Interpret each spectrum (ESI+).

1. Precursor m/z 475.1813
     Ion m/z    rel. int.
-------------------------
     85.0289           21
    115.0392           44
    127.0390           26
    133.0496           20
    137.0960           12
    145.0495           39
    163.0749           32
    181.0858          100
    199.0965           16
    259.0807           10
Composition C21H31O12+; not identified further. Estimated probability 0.96. RT = 294 s.
Peaks: 85.0289: C4H5O2+; 115.0392: C5H7O3+; 127.0390: C6H7O3+; 133.0496: C5H9O4+; 137.0960: C9H13O+; 145.0495: C6H9O4+; 163.0749: C10H11O2+; 181.0858: C10H13O3+; 199.0965: C10H15O4+; 259.0807: C11H15O7+

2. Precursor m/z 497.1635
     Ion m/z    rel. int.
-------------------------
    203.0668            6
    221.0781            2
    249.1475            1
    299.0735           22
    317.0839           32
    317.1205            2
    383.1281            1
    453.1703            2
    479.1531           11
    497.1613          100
Composition C21H30NaO12+; not identified further. Estimated probability 0.98. RT = 294 s.
Peaks: 221.0781: C10H14NaO4+; 299.0735: C11H16NaO8+ loss of C10H14O4; 317.0839: C11H18NaO9+ loss of C10H12O3; 317.1205: C12H22NaO8+ loss of C9H8O4; 479.1531: C21H28NaO11+ loss of H2O; 497.1613: precursor

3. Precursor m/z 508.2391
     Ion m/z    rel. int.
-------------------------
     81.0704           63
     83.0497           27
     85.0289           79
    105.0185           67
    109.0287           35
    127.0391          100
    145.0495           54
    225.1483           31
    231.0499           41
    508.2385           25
Ion C22H38NO12+, likely [M+NH4]+ of C22H34O12; structure open. Estimated probability 0.93. RT = 296 s.
Peaks: 81.0704: C6H9+; 83.0497: C5H7O+; 85.0289: C4H5O2+; 105.0185: C3H5O4+; 109.0287: C6H5O2+; 127.0391: C6H7O3+; 145.0495: C6H9O4+; 225.1483: C13H21O3+; 231.0499: C9H11O7+; 508.2385: precursor

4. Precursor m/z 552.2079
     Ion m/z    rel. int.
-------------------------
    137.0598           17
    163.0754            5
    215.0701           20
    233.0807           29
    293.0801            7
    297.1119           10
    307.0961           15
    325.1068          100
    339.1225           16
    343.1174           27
Ion C26H34NO12+, likely [M+NH4]+ of C26H30O12; structure open. Estimated probability 0.99. RT = 296 s.
Peaks: 137.0598: C8H9O2+; 163.0754: C10H11O2+; 215.0701: C13H11O3+; 233.0807: C13H13O4+; 293.0801: C18H13O4+; 297.1119: C18H17O4+; 325.1068: C19H17O5+; 339.1225: C20H19O5+; 343.1174: C19H19O6+

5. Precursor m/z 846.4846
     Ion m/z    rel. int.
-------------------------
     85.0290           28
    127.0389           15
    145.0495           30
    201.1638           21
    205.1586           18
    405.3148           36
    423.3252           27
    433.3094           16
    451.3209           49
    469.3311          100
Ion C42H72NO16+, likely [M+NH4]+ of C42H68O16; structure open. Class: Prenol lipids. Estimated probability 0.99. RT = 300 s.
Peaks: 85.0290: C4H5O2+; 127.0389: C6H7O3+; 145.0495: C6H9O4+; 201.1638: C15H21+; 205.1586: C14H21O+; 405.3148: C29H41O+; 423.3252: C29H43O2+; 433.3094: C30H41O2+; 451.3209: C30H43O3+; 469.3311: C30H45O4+

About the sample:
Sample origin: Nepeta x faassenii
Instrument: Orbitrap Fusion
Run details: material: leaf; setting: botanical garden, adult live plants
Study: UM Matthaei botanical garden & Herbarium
